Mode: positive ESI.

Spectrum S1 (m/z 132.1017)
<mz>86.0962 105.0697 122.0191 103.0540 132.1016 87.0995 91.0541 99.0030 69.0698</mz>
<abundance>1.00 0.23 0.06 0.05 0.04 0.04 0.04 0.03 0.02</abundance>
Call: Ion C6H14NO2+, likely [M+H]+ of C6H13NO2; structure open. Likely class: Carboxylic acids and derivatives. Estimated probability 1.00. Elutes at 2.4 min.
Structure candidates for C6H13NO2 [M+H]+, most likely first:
- Leucine, CC(C)CC(N)C(=O)O: 15%
- Isoleucine, CCC(C)C(N)C(=O)O: 4%
- Norleucine, CCCCC(N)C(=O)O: 4%
- something else: 77%
Peaks:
- 86.0962: C5H12N+ loss of CH2O2
- 132.1016: C6H14NO2+ precursor

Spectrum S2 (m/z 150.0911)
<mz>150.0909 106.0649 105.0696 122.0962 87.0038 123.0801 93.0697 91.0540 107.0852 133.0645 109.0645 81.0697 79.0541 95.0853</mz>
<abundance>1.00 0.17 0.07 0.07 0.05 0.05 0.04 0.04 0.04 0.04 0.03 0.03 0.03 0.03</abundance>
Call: Composition C9H12NO+; not identified further. Estimated probability 0.99. Elutes at 2.8 min.
Peaks:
- 79.0541: C6H7+ loss of C3H5NO
- 81.0697: C6H9+ loss of C3H3NO
- 91.0540: C7H7+ loss of C2H5NO
- 93.0697: C7H9+ loss of C2H3NO
- 95.0853: C7H11+ loss of C2HNO
- 105.0696: C8H9+ loss of CH3NO
- 106.0649: C7H8N+ loss of C2H4O
- 107.0852: C8H11+ loss of HNCO
- 109.0645: C7H9O+ loss of C2H3N
- 122.0962: C8H12N+ loss of CO
- 123.0801: C8H11O+ loss of HCN
- 133.0645: C9H9O+ loss of NH3
- 150.0909: C9H12NO+ precursor

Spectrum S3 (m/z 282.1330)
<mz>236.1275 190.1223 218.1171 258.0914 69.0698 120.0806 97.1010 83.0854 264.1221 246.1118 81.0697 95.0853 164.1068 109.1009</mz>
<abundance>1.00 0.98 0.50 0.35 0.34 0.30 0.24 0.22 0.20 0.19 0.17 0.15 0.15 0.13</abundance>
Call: Ion C14H20NO5+, likely [M+H]+ of C14H19NO5; structure open. Estimated probability 0.84. Elutes at 2.5 min.
Peaks:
- 69.0698: C5H9+
- 81.0697: C6H9+
- 83.0854: C6H11+ loss of C8H9NO5
- 95.0853: C7H11+ loss of C7H9NO5
- 97.1010: C7H13+ loss of C7H7NO5
- 109.1009: C8H13+ loss of C6H7NO5
- 120.0806: C8H10N+ loss of C6H10O5
- 164.1068: C10H14NO+ loss of C4H6O4
- 190.1223: C12H16NO+ loss of C2H4O4
- 218.1171: C13H16NO2+ loss of CH2O2 + H2O
- 236.1275: C13H18NO3+ loss of CH2O2
- 246.1118: C14H16NO3+ loss of 2 H2O
- 264.1221: C14H18NO4+ loss of H2O

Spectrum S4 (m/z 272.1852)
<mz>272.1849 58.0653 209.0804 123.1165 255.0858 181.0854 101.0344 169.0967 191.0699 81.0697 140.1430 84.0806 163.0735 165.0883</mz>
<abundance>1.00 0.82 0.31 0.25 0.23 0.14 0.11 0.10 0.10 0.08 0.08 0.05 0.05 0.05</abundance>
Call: Ion C14H26NO4+, likely [M+H]+ of C14H25NO4; structure open. Estimated probability 0.93. Elutes at 2.4 min.
Structure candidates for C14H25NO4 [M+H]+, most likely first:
- CC1(C)CC(OC(=O)CCCC(=O)O)CC(C)(C)N1: 18%
- COC(=O)CCC(=O)OC1CC(C)(C)NC(C)(C)C1: 8%
- something else: 74%
Peaks:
- 58.0653: C3H8N+
- 81.0697: C6H9+ loss of C8H17NO4
- 84.0806: C5H10N+ loss of C9H16O4
- 123.1165: C9H15+ loss of C5H11NO4
- 140.1430: C9H18N+ loss of C5H8O4
- 272.1849: C14H26NO4+ precursor

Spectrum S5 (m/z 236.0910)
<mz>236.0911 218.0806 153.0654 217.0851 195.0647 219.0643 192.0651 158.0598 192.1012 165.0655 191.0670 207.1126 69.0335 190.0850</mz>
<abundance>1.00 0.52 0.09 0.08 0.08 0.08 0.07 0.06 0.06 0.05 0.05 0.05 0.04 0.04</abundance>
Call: Composition C12H14NO4+; not identified further. Estimated probability 0.98. Elutes at 2.8 min.
Peaks:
- 69.0335: C4H5O+ loss of C8H9NO3
- 158.0598: C10H8NO+ loss of C2H6O3
- 190.0850: C11H12NO2+ loss of CH2O2
- 192.0651: C10H10NO3+ loss of C2H4O
- 192.1012: C11H14NO2+ loss of CO2
- 195.0647: C10H11O4+ loss of C2H3N
- 218.0806: C12H12NO3+ loss of H2O
- 219.0643: C12H11O4+ loss of NH3
- 236.0911: C12H14NO4+ precursor

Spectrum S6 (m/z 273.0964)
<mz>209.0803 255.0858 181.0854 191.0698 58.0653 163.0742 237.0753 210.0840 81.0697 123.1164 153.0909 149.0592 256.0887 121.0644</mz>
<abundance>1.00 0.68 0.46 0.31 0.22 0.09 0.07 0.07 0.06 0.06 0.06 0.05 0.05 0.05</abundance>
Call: Ion C12H17O7+, likely [M+H]+ of C12H16O7; structure open. Estimated probability 0.99. Elutes at 2.5 min.
Peaks:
- 81.0697: C6H9+ loss of C6H8O7
- 121.0644: C8H9O+ loss of C4H8O6
- 123.1164: C9H15+ loss of C3H2O7
- 149.0592: C9H9O2+ loss of C3H8O5
- 153.0909: C9H13O2+ loss of C3H4O5
- 163.0742: C10H11O2+ loss of C2H6O5
- 181.0854: C10H13O3+ loss of C2H4O4
- 191.0698: C11H11O3+ loss of CH6O4
- 209.0803: C11H13O4+ loss of CH2O2 + H2O
- 237.0753: C12H13O5+ loss of 2 H2O
- 255.0858: C12H15O6+ loss of H2O

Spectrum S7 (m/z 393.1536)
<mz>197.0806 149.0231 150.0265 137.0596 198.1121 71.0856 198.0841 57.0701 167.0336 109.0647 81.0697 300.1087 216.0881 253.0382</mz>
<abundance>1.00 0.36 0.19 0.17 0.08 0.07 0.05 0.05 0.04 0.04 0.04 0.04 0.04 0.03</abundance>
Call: Composition C20H25O8+; not identified further. Estimated probability 0.99. Elutes at 2.7 min.
Peaks:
- 57.0701: C4H9+
- 71.0856: C5H11+
- 137.0596: C8H9O2+
- 149.0231: C8H5O3+
- 197.0806: C10H13O4+ loss of C10H12O4

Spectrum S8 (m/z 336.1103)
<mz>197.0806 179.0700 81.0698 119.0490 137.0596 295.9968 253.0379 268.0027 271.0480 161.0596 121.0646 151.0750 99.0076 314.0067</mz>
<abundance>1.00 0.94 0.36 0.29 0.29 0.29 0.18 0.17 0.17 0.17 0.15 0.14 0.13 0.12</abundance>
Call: Ion C13H22NO7S+, likely [M+NH4]+ of C13H18O7S; structure open. Estimated probability 0.94. Elutes at 2.7 min.
Peaks:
- 81.0698: C6H9+
- 99.0076: C4H3O3+
- 119.0490: C8H7O+
- 121.0646: C8H9O+
- 137.0596: C8H9O2+ loss of C5H13NO5S
- 151.0750: C9H11O2+ loss of C4H11NO5S
- 161.0596: C10H9O2+ loss of C3H13NO5S
- 179.0700: C10H11O3+ loss of C3H11NO4S
- 197.0806: C10H13O4+ loss of C3H9NO3S
- 253.0379: C8H13O7S+ loss of C5H9N

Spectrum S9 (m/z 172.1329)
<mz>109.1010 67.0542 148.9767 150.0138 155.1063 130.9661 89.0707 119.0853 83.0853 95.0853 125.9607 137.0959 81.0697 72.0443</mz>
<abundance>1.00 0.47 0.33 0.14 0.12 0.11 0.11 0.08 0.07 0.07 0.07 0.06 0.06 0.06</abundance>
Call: Ion C9H18NO2+, likely [M+NH4]+ of C9H14O2; structure open. Estimated probability 0.93. Elutes at 2.8 min.
Peaks:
- 67.0542: C5H7+ loss of C4H11NO2
- 81.0697: C6H9+ loss of C3H9NO2
- 83.0853: C6H11+ loss of C3H7NO2
- 95.0853: C7H11+ loss of C2H7NO2
- 109.1010: C8H13+ loss of CH5NO2
- 119.0853: C9H11+ loss of 2 H2O + NH3
- 137.0959: C9H13O+ loss of H2O + NH3
- 155.1063: C9H15O2+ loss of NH3

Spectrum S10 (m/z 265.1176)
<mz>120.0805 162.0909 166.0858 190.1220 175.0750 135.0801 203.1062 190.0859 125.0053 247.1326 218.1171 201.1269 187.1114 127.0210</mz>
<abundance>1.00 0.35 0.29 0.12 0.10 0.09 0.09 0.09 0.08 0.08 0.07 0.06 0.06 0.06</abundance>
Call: Ion C13H17N2O4+, likely [M+H]+ of C13H16N2O4; structure open. Likely class: Carboxylic acids and derivatives. Estimated probability 0.99. Elutes at 2.5 min.
Structure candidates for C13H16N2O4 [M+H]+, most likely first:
- 2-[[(2S)-2-acetamido-3-phenylpropanoyl]amino]acetic acid, CC(=O)NC(Cc1ccccc1)C(=O)NCC(=O)O: 20%
- 2-[(2-acetamidoacetyl)amino]-3-phenylpropanoic acid, CC(=O)NCC(=O)NC(Cc1ccccc1)C(=O)O: 6%
- something else: 74%
Peaks:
- 120.0805: C8H10N+ loss of C5H7NO4
- 135.0801: C9H11O+ loss of C4H6N2O3
- 162.0909: C10H12NO+ loss of C3H5NO3
- 166.0858: C9H12NO2+ loss of C4H5NO2
- 175.0750: C11H11O2+ loss of C2H6N2O2
- 190.0859: C11H12NO2+ loss of C2H5NO2
- 190.1220: C12H16NO+ loss of CHNO3

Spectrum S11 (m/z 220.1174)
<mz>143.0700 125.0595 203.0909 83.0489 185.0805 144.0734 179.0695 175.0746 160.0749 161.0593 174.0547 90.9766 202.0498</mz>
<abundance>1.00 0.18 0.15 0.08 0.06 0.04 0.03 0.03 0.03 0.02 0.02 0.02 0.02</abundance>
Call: Composition C9H18NO5+; not identified further. Estimated probability 1.00. Elutes at 2.3 min.
Peaks:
- 83.0489: C5H7O+ loss of C4H11NO4
- 125.0595: C7H9O2+ loss of C2H9NO3
- 143.0700: C7H11O3+ loss of C2H7NO2
- 185.0805: C9H13O4+ loss of H2O + NH3
- 203.0909: C9H15O5+ loss of NH3

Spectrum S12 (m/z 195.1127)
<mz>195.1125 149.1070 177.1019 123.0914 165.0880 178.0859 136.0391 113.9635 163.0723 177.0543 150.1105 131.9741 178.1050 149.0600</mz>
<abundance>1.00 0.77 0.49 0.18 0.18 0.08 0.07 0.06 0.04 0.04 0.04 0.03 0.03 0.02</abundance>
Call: Composition C10H15N2O2+; not identified further. Estimated probability 0.99. Elutes at 2.6 min.
Peaks:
- 123.0914: C7H11N2+ loss of C3H4O2
- 136.0391: C7H6NO2+ loss of C3H9N
- 149.1070: C9H13N2+ loss of CH2O2
- 177.1019: C10H13N2O+ loss of H2O
- 178.0859: C10H12NO2+ loss of NH3
- 195.1125: C10H15N2O2+ precursor

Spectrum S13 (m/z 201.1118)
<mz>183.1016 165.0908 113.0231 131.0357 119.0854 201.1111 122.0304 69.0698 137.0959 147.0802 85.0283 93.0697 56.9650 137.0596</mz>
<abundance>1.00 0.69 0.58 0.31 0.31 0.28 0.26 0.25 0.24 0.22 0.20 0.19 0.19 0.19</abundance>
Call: Composition C10H17O4+; not identified further. Estimated probability 1.00. Elutes at 2.6 min.
Peaks:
- 69.0698: C5H9+ loss of C5H8O4
- 85.0283: C4H5O2+ loss of C6H12O2
- 93.0697: C7H9+ loss of C3H8O4
- 113.0231: C5H5O3+ loss of C5H12O
- 119.0854: C9H11+ loss of CH6O4
- 137.0596: C8H9O2+ loss of C2H8O2
- 137.0959: C9H13O+ loss of CH2O2 + H2O
- 147.0802: C10H11O+ loss of 3 H2O
- 165.0908: C10H13O2+ loss of 2 H2O
- 183.1016: C10H15O3+ loss of H2O
- 201.1111: C10H17O4+ precursor

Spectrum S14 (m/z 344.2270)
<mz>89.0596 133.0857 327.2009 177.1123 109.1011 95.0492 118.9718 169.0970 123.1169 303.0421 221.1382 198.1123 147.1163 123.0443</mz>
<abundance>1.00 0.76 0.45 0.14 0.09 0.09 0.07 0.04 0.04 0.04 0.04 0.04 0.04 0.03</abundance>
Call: [M+NH4]+ of C14H30O8: heptaethylene glycol, OCCOCCOCCOCCOCCOCCOCCO. Likely class: Organooxygen compounds. Estimated probability 0.92. Elutes at 2.4 min.
Structure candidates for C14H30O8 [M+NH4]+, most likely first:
- heptaethylene glycol, OCCOCCOCCOCCOCCOCCOCCO: 92%
- something else: 8%
Peaks:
- 89.0596: C4H9O2+
- 95.0492: C6H7O+
- 109.1011: C8H13+
- 133.0857: C6H13O3+
- 177.1123: C8H17O4+ loss of C6H17NO4
- 327.2009: C14H31O8+ loss of NH3

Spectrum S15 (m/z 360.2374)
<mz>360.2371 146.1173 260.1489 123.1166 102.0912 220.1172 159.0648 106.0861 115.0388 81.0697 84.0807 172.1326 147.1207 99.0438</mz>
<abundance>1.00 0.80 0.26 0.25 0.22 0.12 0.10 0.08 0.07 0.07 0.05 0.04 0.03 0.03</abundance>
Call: Ion C18H34NO6+, likely [M+H]+ of C18H33NO6; structure open. Estimated probability 0.97. Elutes at 2.6 min.
Structure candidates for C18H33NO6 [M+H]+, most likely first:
- COC(=O)CCC(=O)OC1CC(C)(C)N(OCC(C)(C)O)C(C)(C)C1: 4%
- CC(C)(O)CON1C(C)(C)CC(OC(=O)CCCC(=O)O)CC1(C)C: 3%
- CC1(C)CC(O)CC(C)(C)N1CCOCCOC(=O)CCCC(=O)O (in silico): 3%
- something else: 90%
Peaks:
- 81.0697: C6H9+
- 84.0807: C5H10N+
- 99.0438: C5H7O2+
- 102.0912: C5H12NO+
- 106.0861: C4H12NO2+
- 115.0388: C5H7O3+
- 123.1166: C9H15+
- 146.1173: C7H16NO2+
- 159.0648: C7H11O4+
- 172.1326: C9H18NO2+ loss of C9H16O4
- 220.1172: C9H18NO5+ loss of C9H16O
- 260.1489: C12H22NO5+ loss of C6H12O
- 360.2371: C18H34NO6+ precursor

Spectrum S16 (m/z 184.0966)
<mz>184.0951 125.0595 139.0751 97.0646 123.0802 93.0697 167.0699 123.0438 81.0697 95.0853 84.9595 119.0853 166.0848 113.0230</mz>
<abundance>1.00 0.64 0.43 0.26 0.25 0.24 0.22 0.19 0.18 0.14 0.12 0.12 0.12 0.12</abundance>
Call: Ion C9H14NO3+, likely [M+H]+ of C9H13NO3; structure open. Estimated probability 0.91. Elutes at 2.6 min.
Structure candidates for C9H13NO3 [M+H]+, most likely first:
- 3-Aipta, CC(=O)C1=C(O)C(C(C)C)NC1=O: 19%
- something else: 81%
Peaks:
- 81.0697: C6H9+ loss of C3H5NO3
- 93.0697: C7H9+ loss of C2H5NO3
- 95.0853: C7H11+ loss of C2H3NO3
- 97.0646: C6H9O+ loss of C3H5NO2
- 113.0230: C5H5O3+ loss of C4H9N
- 123.0438: C7H7O2+ loss of C2H7NO
- 123.0802: C8H11O+ loss of CH3NO2
- 125.0595: C7H9O2+ loss of C2H5NO
- 139.0751: C8H11O2+ loss of CH3NO
- 167.0699: C9H11O3+ loss of NH3
- 184.0951: C9H14NO3+ precursor

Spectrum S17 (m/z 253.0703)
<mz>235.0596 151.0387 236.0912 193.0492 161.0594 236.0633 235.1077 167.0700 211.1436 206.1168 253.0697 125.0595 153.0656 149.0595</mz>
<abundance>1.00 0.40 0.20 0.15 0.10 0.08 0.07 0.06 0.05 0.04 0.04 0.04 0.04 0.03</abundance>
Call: Ion C12H13O6+, likely [M+H]+ of C12H12O6; structure open. Estimated probability 0.97. Elutes at 2.8 min.
Structure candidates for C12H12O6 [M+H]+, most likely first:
- Cc1cc(O)cc2c1C(=O)CC(O)(CC(=O)O)O2 (in silico): 10%
- 5-(2,4-dihydroxy-6-methylphenyl)-3,5-dioxopentanoic acid, Cc1cc(O)cc(O)c1C(=O)CC(=O)CC(=O)O: 6%
- CC1(O)CC(=O)c2c(CC(=O)O)cc(O)cc2O1 (in silico): 6%
- something else: 78%
Peaks:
- 151.0387: C8H7O3+ loss of C4H6O3
- 161.0594: C10H9O2+ loss of C2H4O4
- 167.0700: C9H11O3+ loss of C3H2O3
- 193.0492: C10H9O4+ loss of C2H4O2
- 235.0596: C12H11O5+ loss of H2O
- 253.0697: C12H13O6+ precursor

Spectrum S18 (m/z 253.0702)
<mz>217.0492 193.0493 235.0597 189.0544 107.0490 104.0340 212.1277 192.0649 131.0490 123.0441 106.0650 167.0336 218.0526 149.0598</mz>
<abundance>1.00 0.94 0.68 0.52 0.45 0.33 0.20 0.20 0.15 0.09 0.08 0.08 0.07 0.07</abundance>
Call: Ion C12H13O6+, likely [M+H]+ of C12H12O6; structure open. Estimated probability 0.97. Elutes at 2.4 min.
Structure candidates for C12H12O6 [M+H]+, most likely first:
- CC1(O)CC(=O)c2c(CC(=O)O)cc(O)cc2O1 (in silico): 12%
- something else: 88%
Peaks:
- 107.0490: C7H7O+ loss of C5H6O5
- 123.0441: C7H7O2+ loss of C5H6O4
- 131.0490: C9H7O+ loss of C3H6O5
- 149.0598: C9H9O2+ loss of C3H4O4
- 167.0336: C8H7O4+ loss of C4H6O2
- 189.0544: C11H9O3+ loss of CH2O2 + H2O
- 193.0493: C10H9O4+ loss of C2H4O2
- 217.0492: C12H9O4+ loss of 2 H2O
- 235.0597: C12H11O5+ loss of H2O

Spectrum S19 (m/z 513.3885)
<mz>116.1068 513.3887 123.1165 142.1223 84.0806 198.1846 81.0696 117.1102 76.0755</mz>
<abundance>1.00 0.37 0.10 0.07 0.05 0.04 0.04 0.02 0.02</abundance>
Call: Composition C28H53N2O6+; not identified further. Estimated probability 0.99. Elutes at 2.7 min.
Peaks:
- 81.0696: C6H9+
- 84.0806: C5H10N+
- 116.1068: C6H14NO+
- 123.1165: C9H15+
- 142.1223: C8H16NO+
- 198.1846: C12H24NO+
- 513.3887: C28H53N2O6+ precursor

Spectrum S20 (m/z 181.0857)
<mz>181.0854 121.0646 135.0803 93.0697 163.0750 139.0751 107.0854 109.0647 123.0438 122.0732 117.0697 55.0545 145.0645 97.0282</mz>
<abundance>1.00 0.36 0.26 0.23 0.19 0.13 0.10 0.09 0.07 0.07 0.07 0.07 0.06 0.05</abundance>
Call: Composition C10H13O3+; not identified further. Estimated probability 1.00. Elutes at 2.7 min.
Peaks:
- 55.0545: C4H7+ loss of C6H6O3
- 93.0697: C7H9+ loss of C3H4O3
- 97.0282: C5H5O2+ loss of C5H8O
- 107.0854: C8H11+ loss of C2H2O3
- 109.0647: C7H9O+ loss of C3H4O2
- 117.0697: C9H9+ loss of CH2O2 + H2O
- 121.0646: C8H9O+ loss of C2H4O2
- 122.0732: C8H10O+•
- 123.0438: C7H7O2+ loss of C3H6O
- 135.0803: C9H11O+ loss of CH2O2
- 139.0751: C8H11O2+ loss of C2H2O
- 145.0645: C10H9O+ loss of 2 H2O
- 163.0750: C10H11O2+ loss of H2O
- 181.0854: C10H13O3+ precursor

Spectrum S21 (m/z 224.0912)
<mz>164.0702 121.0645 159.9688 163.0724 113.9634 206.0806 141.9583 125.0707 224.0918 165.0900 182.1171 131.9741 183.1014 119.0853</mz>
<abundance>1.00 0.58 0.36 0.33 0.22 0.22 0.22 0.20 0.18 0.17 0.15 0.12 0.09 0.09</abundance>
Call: Composition C11H14NO4+; not identified further. Estimated probability 0.98. Elutes at 2.4 min.
Peaks:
- 119.0853: C9H11+ loss of C2H3NO4
- 121.0645: C8H9O+ loss of C3H5NO3
- 164.0702: C9H10NO2+ loss of C2H4O2
- 165.0900: C10H13O2+ loss of CHNO2
- 206.0806: C11H12NO3+ loss of H2O
- 224.0918: C11H14NO4+ precursor

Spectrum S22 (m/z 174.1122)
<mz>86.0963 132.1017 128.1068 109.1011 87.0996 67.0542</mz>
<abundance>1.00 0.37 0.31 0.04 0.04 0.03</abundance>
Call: Neutral formula C8H15NO3 ([M+H]+); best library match N-acetyl-l-leucine, SMILES OC(=O)C(CC(C)C)NC(C)=O. Alternative with the same formula: N-Acetyl-D-allo-isoleucine (CCC(C)C(NC(C)=O)C(=O)O). (Organic acids and derivatives / Carboxylic acids and derivatives). Elutes at 2.6 min.
Peaks:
- 86.0963: C5H12N+ loss of C3H4O3
- 128.1068: C7H14NO+ loss of CH2O2
- 132.1017: C6H14NO2+ loss of C2H2O

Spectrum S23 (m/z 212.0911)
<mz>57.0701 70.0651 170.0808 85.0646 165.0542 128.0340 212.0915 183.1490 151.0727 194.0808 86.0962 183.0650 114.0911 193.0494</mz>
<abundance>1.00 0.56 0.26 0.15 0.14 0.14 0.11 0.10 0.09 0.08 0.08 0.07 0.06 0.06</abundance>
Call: Composition C10H14NO4+; not identified further. Estimated probability 1.00. Elutes at 2.7 min.
Peaks:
- 57.0701: C4H9+ loss of C6H5NO4
- 70.0651: C4H8N+ loss of C6H6O4
- 85.0646: C5H9O+ loss of C5H5NO3
- 114.0911: C6H12NO+ loss of C4H2O3
- 128.0340: C5H6NO3+ loss of C5H8O
- 165.0542: C9H9O3+ loss of CH5NO
- 170.0808: C8H12NO3+ loss of C2H2O
- 183.0650: C9H11O4+ loss of CH3N
- 194.0808: C10H12NO3+ loss of H2O
- 212.0915: C10H14NO4+ precursor

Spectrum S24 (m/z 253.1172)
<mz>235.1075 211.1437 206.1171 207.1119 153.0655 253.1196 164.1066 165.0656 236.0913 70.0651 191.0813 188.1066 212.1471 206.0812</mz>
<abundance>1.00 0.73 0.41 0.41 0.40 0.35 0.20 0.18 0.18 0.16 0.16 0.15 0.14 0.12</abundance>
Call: Composition C12H17N2O4+; not identified further. Estimated probability 0.99. Elutes at 2.7 min.
Peaks:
- 70.0651: C4H8N+ loss of C8H9NO4
- 153.0655: C7H9N2O2+ loss of C5H8O2
- 164.1066: C10H14NO+ loss of C2H3NO3
- 165.0656: C8H9N2O2+ loss of C4H8O2
- 191.0813: C10H11N2O2+ loss of C2H6O2
- 206.0812: C11H12NO3+ loss of CH5NO
- 207.1119: C11H15N2O2+ loss of CH2O2
- 235.1075: C12H15N2O3+ loss of H2O
- 236.0913: C12H14NO4+ loss of NH3
- 253.1196: C12H17N2O4+ precursor

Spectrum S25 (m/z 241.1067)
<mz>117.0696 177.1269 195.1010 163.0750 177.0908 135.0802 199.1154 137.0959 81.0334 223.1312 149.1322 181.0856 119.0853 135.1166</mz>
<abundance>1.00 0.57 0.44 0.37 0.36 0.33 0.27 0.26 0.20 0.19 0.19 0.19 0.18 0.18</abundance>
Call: Ion C12H17O5+, likely [M+H]+ of C12H16O5; structure open. Estimated probability 0.95. Elutes at 2.7 min.
Structure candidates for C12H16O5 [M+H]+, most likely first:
- 2-carboxyethyl-5-furanpentanoic acid, O=C(O)CCCCc1ccc(CCC(=O)O)o1: 18%
- 3-methyl-5-carboxypropyl-2-furanpropanoic acid, Cc1cc(CCCC(=O)O)oc1CCC(=O)O: 4%
- something else: 78%
Peaks:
- 81.0334: C5H5O+ loss of C7H12O4
- 117.0696: C9H9+ loss of C3H8O5
- 119.0853: C9H11+ loss of C3H6O5
- 135.0802: C9H11O+ loss of C3H6O4
- 135.1166: C10H15+ loss of C2H2O5
- 137.0959: C9H13O+ loss of C3H4O4
- 163.0750: C10H11O2+ loss of C2H6O3
- 177.0908: C11H13O2+ loss of CH2O2 + H2O
- 181.0856: C10H13O3+ loss of C2H4O2
- 195.1010: C11H15O3+ loss of CH2O2

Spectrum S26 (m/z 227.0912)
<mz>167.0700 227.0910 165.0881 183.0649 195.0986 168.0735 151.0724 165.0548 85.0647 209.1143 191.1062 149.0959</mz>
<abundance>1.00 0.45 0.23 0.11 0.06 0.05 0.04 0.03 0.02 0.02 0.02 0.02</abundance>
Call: Ion C11H15O5+, likely [M+H]+ of C11H14O5; structure open. Estimated probability 0.94. Elutes at 2.7 min.
Peaks:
- 167.0700: C9H11O3+ loss of C2H4O2
- 183.0649: C9H11O4+ loss of C2H4O
- 227.0910: C11H15O5+ precursor

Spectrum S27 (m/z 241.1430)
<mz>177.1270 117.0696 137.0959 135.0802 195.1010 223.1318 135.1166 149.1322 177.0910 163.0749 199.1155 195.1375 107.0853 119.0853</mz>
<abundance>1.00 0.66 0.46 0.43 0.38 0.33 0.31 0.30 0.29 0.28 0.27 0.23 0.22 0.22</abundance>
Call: Ion C13H21O4+, likely [M+H]+ of C13H20O4; structure open. Estimated probability 0.94. Elutes at 2.7 min.
Peaks:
- 107.0853: C8H11+ loss of C5H10O4
- 117.0696: C9H9+ loss of C4H12O4
- 119.0853: C9H11+ loss of C4H10O4
- 135.0802: C9H11O+ loss of C4H10O3
- 135.1166: C10H15+ loss of C3H6O4
- 137.0959: C9H13O+ loss of C4H8O3
- 149.1322: C11H17+ loss of C2H4O4
- 163.0749: C10H11O2+ loss of C3H10O2
- 177.0910: C11H13O2+ loss of C2H8O2
- 177.1270: C12H17O+ loss of CH2O2 + H2O
- 195.1010: C11H15O3+ loss of C2H6O
- 195.1375: C12H19O2+ loss of CH2O2
- 223.1318: C13H19O3+ loss of H2O

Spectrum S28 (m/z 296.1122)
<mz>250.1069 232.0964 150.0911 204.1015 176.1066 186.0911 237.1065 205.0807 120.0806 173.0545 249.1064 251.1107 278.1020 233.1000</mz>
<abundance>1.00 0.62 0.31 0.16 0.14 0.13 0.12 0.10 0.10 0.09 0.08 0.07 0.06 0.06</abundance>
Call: Ion C14H18NO6+, likely [M+H]+ of C14H17NO6; structure open. Estimated probability 0.98. Elutes at 2.6 min.
Peaks:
- 120.0806: C8H10N+ loss of C6H8O6
- 150.0911: C9H12NO+ loss of C5H6O5
- 176.1066: C11H14NO+ loss of C3H4O5
- 186.0911: C12H12NO+ loss of C2H6O5
- 204.1015: C12H14NO2+ loss of C2H4O4
- 232.0964: C13H14NO3+ loss of CH2O2 + H2O
- 250.1069: C13H16NO4+ loss of CH2O2
- 278.1020: C14H16NO5+ loss of H2O

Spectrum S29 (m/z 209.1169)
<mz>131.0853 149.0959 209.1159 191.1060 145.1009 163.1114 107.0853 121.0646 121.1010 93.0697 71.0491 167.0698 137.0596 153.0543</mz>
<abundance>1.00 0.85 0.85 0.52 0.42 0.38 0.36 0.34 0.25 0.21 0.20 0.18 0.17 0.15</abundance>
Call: Composition C12H17O3+; not identified further. Estimated probability 1.00. Elutes at 2.7 min.
Peaks:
- 71.0491: C4H7O+ loss of C8H10O2
- 93.0697: C7H9+ loss of C5H8O3
- 107.0853: C8H11+ loss of C4H6O3
- 121.0646: C8H9O+ loss of C4H8O2
- 121.1010: C9H13+ loss of C3H4O3
- 131.0853: C10H11+ loss of C2H6O3
- 137.0596: C8H9O2+ loss of C4H8O
- 145.1009: C11H13+ loss of CH2O2 + H2O
- 149.0959: C10H13O+ loss of C2H4O2
- 153.0543: C8H9O3+ loss of C4H8
- 163.1114: C11H15O+ loss of CH2O2
- 167.0698: C9H11O3+ loss of C3H6
- 191.1060: C12H15O2+ loss of H2O
- 209.1159: C12H17O3+ precursor

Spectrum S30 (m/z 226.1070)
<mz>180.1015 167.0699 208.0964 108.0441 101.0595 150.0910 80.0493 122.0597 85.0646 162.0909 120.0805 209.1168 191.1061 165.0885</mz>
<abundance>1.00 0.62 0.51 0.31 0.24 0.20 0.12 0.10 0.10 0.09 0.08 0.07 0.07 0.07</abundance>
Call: Ion C11H16NO4+, likely [M+H]+ of C11H15NO4; structure open. Estimated probability 0.99. Elutes at 2.7 min.
Structure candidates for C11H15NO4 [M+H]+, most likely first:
- 5-[2-formyl-5-(hydroxymethyl)pyrrol-1-yl]pentanoic acid, O=Cc1ccc(CO)n1CCCCC(=O)O (in silico): 11%
- something else: 89%
Peaks:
- 80.0493: C5H6N+ loss of C6H10O4
- 85.0646: C5H9O+ loss of C6H7NO3
- 101.0595: C5H9O2+ loss of C6H7NO2
- 108.0441: C6H6NO+ loss of C5H10O3
- 120.0805: C8H10N+ loss of C3H6O4
- 122.0597: C7H8NO+ loss of C4H8O3
- 150.0910: C9H12NO+ loss of C2H4O3
- 162.0909: C10H12NO+ loss of CH2O2 + H2O
- 167.0699: C9H11O3+ loss of C2H5NO
- 180.1015: C10H14NO2+ loss of CH2O2
- 208.0964: C11H14NO3+ loss of H2O

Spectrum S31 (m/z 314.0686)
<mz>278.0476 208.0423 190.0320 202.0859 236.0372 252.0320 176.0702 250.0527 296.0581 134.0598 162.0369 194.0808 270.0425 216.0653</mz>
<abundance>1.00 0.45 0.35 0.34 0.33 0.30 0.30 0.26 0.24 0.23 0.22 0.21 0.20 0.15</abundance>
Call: Ion C13H16NO6S+, likely [M+H]+ of C13H15NO6S; structure open. Estimated probability 0.83. Elutes at 2.3 min.
Peaks:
- 134.0598: C8H8NO+ loss of C5H8O5S
- 162.0369: C9H8NS+ loss of C4H8O6
- 176.0702: C10H10NO2+ loss of C3H6O4S
- 190.0320: C10H8NOS+ loss of C3H8O5
- 194.0808: C10H12NO3+ loss of C3H4O3S
- 202.0859: C12H12NO2+ loss of CH4O4S
- 208.0423: C10H10NO2S+ loss of C3H6O4
- 216.0653: C12H10NO3+ loss of CH6O3S
- 236.0372: C11H10NO3S+ loss of C2H6O3
- 250.0527: C12H12NO3S+ loss of CH2O2 + H2O
- 252.0320: C11H10NO4S+ loss of C2H6O2
- 270.0425: C11H12NO5S+ loss of C2H4O
- 278.0476: C13H12NO4S+ loss of 2 H2O
- 296.0581: C13H14NO5S+ loss of H2O

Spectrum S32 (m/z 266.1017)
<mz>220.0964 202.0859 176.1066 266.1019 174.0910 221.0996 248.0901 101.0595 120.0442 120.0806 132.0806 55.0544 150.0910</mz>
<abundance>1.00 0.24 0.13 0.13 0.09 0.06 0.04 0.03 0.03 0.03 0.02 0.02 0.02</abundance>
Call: Ion C13H16NO5+, likely [M+H]+ of C13H15NO5; structure open. Estimated probability 0.88. Elutes at 2.7 min.
Structure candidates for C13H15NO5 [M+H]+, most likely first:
- CC1(C)CC(=O)C2=C(C1)NC=C(C(=O)O)C2C(=O)O: 14%
- something else: 86%
Peaks:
- 174.0910: C11H12NO+ loss of C2H4O4
- 176.1066: C11H14NO+ loss of C2H2O4
- 202.0859: C12H12NO2+ loss of CH2O2 + H2O
- 220.0964: C12H14NO3+ loss of CH2O2
- 266.1019: C13H16NO5+ precursor

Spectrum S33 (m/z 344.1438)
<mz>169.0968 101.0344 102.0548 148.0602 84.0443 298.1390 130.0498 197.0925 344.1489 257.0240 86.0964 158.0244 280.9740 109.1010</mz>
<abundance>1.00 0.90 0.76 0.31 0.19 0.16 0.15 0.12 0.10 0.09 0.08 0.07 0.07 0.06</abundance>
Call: Ion C14H22N3O7+, likely [M+H]+ of C14H21N3O7; structure open. Likely class: Carboxylic acids and derivatives. Estimated probability 0.98. Elutes at 2.8 min.
Peaks:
- 84.0443: C4H6NO+
- 86.0964: C5H12N+
- 101.0344: C3H5N2O2+
- 102.0548: C4H8NO2+
- 109.1010: C8H13+
- 130.0498: C5H8NO3+
- 148.0602: C5H10NO4+ loss of C9H12N2O3
- 169.0968: C8H13N2O2+ loss of C6H9NO5
- 197.0925: C9H13N2O3+ loss of C5H9NO4
- 298.1390: C13H20N3O5+ loss of CH2O2

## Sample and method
Organism or sample type: Alternaria
MS platform: Q Exactive
Time: 3 weeks
Extract: ethyl acetate
Material: fungal culture extract
Method: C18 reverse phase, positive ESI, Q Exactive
Title: Chemical and Genetic Fungal Diversity
Tags: LCMS, ALTERNARIA
